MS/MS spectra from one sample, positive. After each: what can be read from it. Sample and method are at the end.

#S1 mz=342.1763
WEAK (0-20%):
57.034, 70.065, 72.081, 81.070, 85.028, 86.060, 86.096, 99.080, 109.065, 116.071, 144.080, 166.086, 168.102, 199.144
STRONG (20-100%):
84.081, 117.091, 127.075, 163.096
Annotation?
Ion formula C13H28NO9+; adduct and structure open. Likely class: Fatty Acyls. Estimated probability 0.99. RT 3.5 min.

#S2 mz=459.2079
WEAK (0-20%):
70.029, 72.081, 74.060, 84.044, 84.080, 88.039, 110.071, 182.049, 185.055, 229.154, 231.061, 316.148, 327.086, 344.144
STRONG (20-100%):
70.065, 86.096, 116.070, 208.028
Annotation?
Likely formula C19H30N4O9 ([M+H]+, ion C19H31N4O9+). Likely class: Polypeptides. Estimated probability 0.94. RT 3.6 min.
Chance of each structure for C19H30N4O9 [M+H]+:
- CC(C)CC(NC(=O)C(CC(=O)O)NC(=O)C(N)CC(=O)O)C(=O)N1CCCC1C(=O)O (in silico) 5%
- CCC(C)C(NC(=O)C(CC(=O)O)NC(=O)C(N)CC(=O)O)C(=O)N1CCCC1C(=O)O (in silico) 5%
- not listed 90%

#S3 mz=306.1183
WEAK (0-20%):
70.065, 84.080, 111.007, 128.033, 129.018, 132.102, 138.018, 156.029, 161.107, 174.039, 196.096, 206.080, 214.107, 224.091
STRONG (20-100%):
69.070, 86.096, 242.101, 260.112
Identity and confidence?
Ion formula C12H20NO8+; adduct and structure open. Likely class: Carboxylic acids and derivatives. Estimated probability 1.00. RT 3.6 min.

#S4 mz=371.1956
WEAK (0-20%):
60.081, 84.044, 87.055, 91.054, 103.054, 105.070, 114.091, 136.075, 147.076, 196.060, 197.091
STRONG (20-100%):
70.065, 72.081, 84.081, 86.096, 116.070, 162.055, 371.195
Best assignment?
Likely formula C21H27N2O4 ([M]+, ion C21H27N2O4+). Estimated probability 0.74. RT 3.6 min.
Chance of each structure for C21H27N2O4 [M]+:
- C[N+](C)(C)C(Cc1ccccc1)C(=O)NC(Cc1ccc(O)cc1)C(=O)O (in silico) 19%
- not listed 81%

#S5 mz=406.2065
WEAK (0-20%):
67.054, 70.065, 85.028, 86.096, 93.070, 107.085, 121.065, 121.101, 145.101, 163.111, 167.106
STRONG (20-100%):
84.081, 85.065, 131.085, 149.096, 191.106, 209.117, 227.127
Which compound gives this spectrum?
Ion formula C18H32NO9+; adduct and structure open. Likely class: Fatty Acyls. Estimated probability 1.00. RT 3.6 min.

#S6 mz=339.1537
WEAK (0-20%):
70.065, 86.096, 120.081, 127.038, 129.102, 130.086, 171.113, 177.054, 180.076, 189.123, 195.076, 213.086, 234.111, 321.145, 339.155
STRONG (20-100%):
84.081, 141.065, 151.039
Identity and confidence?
Likely formula C16H22N2O6 ([M+H]+, ion C16H23N2O6+). Likely class: Carboxylic acids and derivatives. Estimated probability 1.00. RT 3.6 min.
Chance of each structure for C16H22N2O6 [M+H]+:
- COc1cccc(C(=O)NCCCCC(NC(C)=O)C(=O)O)c1O (in silico) 6%
- COc1cc(C(=O)NCCCCC(NC(C)=O)C(=O)O)ccc1O (in silico) 5%
- COc1ccc(O)c(C(=O)NCCCCC(NC(C)=O)C(=O)O)c1 (in silico) 5%
- not listed 84%

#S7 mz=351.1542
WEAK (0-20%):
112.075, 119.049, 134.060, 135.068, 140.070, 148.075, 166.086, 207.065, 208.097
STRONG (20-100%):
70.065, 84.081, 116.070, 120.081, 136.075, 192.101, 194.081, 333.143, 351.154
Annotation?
Likely formula C17H22N2O6 ([M+H]+, ion C17H23N2O6+). Likely class: Carboxylic acids and derivatives. Estimated probability 0.96. RT 3.7 min.
Chance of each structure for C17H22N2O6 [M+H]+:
- CC(O)C(=O)NC(Cc1ccc(O)cc1)C(=O)N1CCCC1C(=O)O (in silico) 13%
- CC(NC(Cc1ccc(O)cc1)C(=O)O)C(=O)N1CCCC1C(=O)O 8%
- not listed 79%

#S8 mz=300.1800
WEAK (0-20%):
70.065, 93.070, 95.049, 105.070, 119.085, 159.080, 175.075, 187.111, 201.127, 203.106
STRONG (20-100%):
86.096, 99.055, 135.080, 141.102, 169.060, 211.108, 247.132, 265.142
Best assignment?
Ion formula C15H26NO5+; adduct and structure open. Estimated probability 1.00. RT 3.8 min.

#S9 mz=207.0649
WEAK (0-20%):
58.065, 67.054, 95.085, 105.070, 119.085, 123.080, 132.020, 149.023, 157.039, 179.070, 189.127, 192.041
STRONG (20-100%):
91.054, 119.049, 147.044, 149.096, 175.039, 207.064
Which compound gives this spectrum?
Ion formula C11H11O4+; adduct and structure open. Likely class: Cinnamic acids and derivatives. Estimated probability 1.00. RT 3.8 min.

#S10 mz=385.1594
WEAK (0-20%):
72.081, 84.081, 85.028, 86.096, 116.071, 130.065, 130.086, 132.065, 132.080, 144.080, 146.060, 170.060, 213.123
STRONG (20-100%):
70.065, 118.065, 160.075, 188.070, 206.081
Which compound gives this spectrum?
Likely formula C17H21NO8 ([M+NH4]+, ion C17H25N2O8+). Likely class: Indoles and derivatives. Estimated probability 0.94. RT 3.8 min.
Chance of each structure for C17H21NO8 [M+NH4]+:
- O=C(O)C(Cc1c[nH]c2ccccc12)OC1OC(CO)C(O)C(O)C1O (in silico) 12%
- not listed 88%

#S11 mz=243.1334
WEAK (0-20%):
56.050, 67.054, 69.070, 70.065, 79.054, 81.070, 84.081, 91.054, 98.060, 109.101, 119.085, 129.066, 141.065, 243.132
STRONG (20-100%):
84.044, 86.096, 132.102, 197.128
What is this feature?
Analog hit: Pyroglutamylvaline | CC(C)C(NC(=O)C1CCC(=O)N1)C(=O)O | [M+H]+ | delta +14.0157 | +CH2. Likely C11H18N2O4, observed as [M+H]+. Probably one more CH2 (methylated form or homolog); the site is not known. The scaffold is a hypothesis. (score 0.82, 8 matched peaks). RT 3.8 min.

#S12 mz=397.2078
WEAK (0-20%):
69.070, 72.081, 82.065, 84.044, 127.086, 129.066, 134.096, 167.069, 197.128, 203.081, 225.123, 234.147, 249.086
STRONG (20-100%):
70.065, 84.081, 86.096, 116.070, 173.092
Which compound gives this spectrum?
Likely formula C18H28N4O6 ([M+H]+, ion C18H29N4O6+). Likely class: Polypeptides. Estimated probability 0.97. RT 3.8 min.
Chance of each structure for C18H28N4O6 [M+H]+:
- CCC(C)C(NC(=O)C1CCC(=O)N1)C(=O)NCC(=O)N1CCCC1C(=O)O (in silico) 19%
- CC(C)CC(NC(=O)C1CCC(=O)N1)C(=O)NCC(=O)N1CCCC1C(=O)O 5%
- not listed 76%

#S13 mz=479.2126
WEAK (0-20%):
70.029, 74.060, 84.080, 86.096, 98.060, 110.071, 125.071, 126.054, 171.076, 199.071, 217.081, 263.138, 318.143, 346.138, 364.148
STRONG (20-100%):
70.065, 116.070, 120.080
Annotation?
Likely formula C22H30N4O8 ([M+H]+, ion C22H31N4O8+). Estimated probability 0.99. RT 3.9 min.

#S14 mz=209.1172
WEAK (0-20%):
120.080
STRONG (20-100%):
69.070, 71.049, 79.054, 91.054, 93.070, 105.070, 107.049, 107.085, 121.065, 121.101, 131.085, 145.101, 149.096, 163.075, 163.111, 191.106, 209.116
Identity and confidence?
Level 3: related to the [M+H-H2O]+ ion of Dihydrojasmonic Acid, CCCCCC1C(=O)CCC1CC(=O)O, with +O -H2 (+13.9793 Da). Ion formula C12H17O3+. The formula is firmer than the structure. RT 3.9 min.

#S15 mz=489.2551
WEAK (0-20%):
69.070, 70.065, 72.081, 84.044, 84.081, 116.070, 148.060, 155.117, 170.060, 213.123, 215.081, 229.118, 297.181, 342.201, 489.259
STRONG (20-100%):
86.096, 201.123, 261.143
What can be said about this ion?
Likely formula C21H36N4O9 ([M+H]+, ion C21H37N4O9+). Likely class: Polypeptides. Estimated probability 0.98. RT 3.9 min.

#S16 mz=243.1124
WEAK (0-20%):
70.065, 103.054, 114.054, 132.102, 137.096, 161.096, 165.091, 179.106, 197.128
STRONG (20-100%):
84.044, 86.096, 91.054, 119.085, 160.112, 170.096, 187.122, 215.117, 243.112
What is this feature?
Tentative composition C14H15N2O2+. Likely class: Carboxylic acids and derivatives. Estimated probability 0.72. RT 3.9 min.

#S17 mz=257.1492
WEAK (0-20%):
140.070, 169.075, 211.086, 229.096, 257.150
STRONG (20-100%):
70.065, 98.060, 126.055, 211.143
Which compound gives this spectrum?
Likely formula C12H20N2O4 ([M+H]+, ion C12H21N2O4+). Likely class: Carboxylic acids and derivatives. Estimated probability 0.90. RT 4.0 min.
Chance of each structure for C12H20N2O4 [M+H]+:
- CCC(C)C(NC(=O)CN1CCCC1=O)C(=O)O 16%
- CCC(C)C(NC(=O)C1CCCN1C=O)C(=O)O (in silico) 12%
- not listed 72%

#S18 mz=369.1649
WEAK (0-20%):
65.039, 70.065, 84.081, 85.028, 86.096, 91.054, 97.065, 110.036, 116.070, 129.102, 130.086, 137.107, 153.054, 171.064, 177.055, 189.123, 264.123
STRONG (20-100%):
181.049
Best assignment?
Likely formula C17H24N2O7 ([M+H]+, ion C17H25N2O7+). Likely class: Carboxylic acids and derivatives. Estimated probability 0.98. RT 4.0 min.
Chance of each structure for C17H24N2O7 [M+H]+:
- COc1cc(C(=O)NCCCCC(NC(C)=O)C(=O)O)cc(OC)c1O (in silico) 21%
- not listed 79%

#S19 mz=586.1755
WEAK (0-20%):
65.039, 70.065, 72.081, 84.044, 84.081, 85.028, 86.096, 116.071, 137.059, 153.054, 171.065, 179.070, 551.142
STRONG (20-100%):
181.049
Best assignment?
Ion formula C25H32NO15+; adduct and structure open. Estimated probability 0.94. RT 4.0 min.

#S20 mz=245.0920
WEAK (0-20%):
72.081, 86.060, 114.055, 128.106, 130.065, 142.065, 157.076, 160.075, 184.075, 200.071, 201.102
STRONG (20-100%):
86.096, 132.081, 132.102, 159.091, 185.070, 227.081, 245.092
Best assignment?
Ion formula C13H13N2O3+; adduct and structure open. Estimated probability 1.00. RT 4.0 min.

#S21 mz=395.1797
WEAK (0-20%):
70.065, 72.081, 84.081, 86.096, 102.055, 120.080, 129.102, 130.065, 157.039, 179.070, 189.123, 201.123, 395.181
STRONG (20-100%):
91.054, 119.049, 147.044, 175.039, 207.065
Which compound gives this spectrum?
Likely formula C19H26N2O7 ([M+H]+, ion C19H27N2O7+). Likely class: Cinnamic acids and derivatives. Estimated probability 0.98. RT 4.0 min.
Chance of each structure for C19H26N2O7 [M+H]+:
- COc1cc(C=CC(=O)NCCCCC(NC(C)=O)C(=O)O)cc(OC)c1O (in silico) 20%
- not listed 80%

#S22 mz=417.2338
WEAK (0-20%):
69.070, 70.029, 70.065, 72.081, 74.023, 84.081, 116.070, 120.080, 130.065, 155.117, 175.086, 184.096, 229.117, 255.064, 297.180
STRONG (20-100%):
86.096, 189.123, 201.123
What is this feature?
Likely formula C18H32N4O7 ([M+H]+, ion C18H33N4O7+). Likely class: Polypeptides. Estimated probability 0.96. RT 4.0 min.

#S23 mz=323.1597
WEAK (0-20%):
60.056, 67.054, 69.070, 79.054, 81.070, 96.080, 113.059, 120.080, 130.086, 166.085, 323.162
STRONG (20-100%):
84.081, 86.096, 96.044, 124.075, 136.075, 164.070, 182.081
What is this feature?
Ion formula C16H23N2O5+; adduct and structure open. This ion alone may not settle the call. Estimated probability 0.92. RT 4.1 min.

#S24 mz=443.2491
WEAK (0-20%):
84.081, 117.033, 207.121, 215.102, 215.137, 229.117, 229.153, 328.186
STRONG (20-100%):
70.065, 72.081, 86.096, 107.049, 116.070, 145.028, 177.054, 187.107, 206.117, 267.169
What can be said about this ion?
Likely formula C20H34N4O7 ([M+H]+, ion C20H35N4O7+). Estimated probability 0.99. RT 4.1 min.

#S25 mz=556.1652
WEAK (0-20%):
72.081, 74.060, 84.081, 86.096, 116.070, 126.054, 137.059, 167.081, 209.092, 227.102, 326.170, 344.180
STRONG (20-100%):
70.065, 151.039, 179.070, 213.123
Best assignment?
Ion formula C24H30NO14+; adduct and structure open. Estimated probability 0.92. RT 4.1 min.

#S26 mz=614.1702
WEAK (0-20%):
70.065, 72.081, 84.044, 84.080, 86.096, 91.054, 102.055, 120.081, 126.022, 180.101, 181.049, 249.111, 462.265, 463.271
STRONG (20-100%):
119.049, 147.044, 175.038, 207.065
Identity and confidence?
Ion formula C26H32NO16+; adduct and structure open. Estimated probability 0.94. RT 4.1 min.

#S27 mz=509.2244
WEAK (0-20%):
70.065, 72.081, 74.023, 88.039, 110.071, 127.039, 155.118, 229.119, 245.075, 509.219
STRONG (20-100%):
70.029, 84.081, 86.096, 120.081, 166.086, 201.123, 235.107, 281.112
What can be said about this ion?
Likely formula C23H32N4O9 ([M+H]+, ion C23H33N4O9+). Likely class: Polypeptides. Estimated probability 0.94. RT 4.1 min.

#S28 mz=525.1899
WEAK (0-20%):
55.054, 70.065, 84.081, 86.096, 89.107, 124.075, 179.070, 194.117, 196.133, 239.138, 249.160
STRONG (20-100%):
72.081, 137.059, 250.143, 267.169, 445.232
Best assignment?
Likely formula C24H32N2O9S ([M+H]+, ion C24H33N2O9S+). Estimated probability 0.95. RT 4.2 min.
Chance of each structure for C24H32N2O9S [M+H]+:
- COc1cc(CCC(=O)NCCCCNC(=O)CCc2ccc(OS(=O)(=O)O)c(OC)c2)ccc1O (in silico) 22%
- not listed 78%

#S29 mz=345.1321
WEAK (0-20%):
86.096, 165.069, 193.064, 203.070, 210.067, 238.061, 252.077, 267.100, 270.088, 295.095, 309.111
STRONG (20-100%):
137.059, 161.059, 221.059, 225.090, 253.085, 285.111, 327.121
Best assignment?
Likely formula C19H20O6 ([M+H]+, ion C19H21O6+). Estimated probability 0.81. RT 4.2 min.

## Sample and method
Species: Mus musculus
Mass spectrometer: Q Exactive
Method: Q Exactive
Strain: C57BL/6J
Material: feces
Project: Hyperglycemic Gut Antibiotic Resilience
Accession: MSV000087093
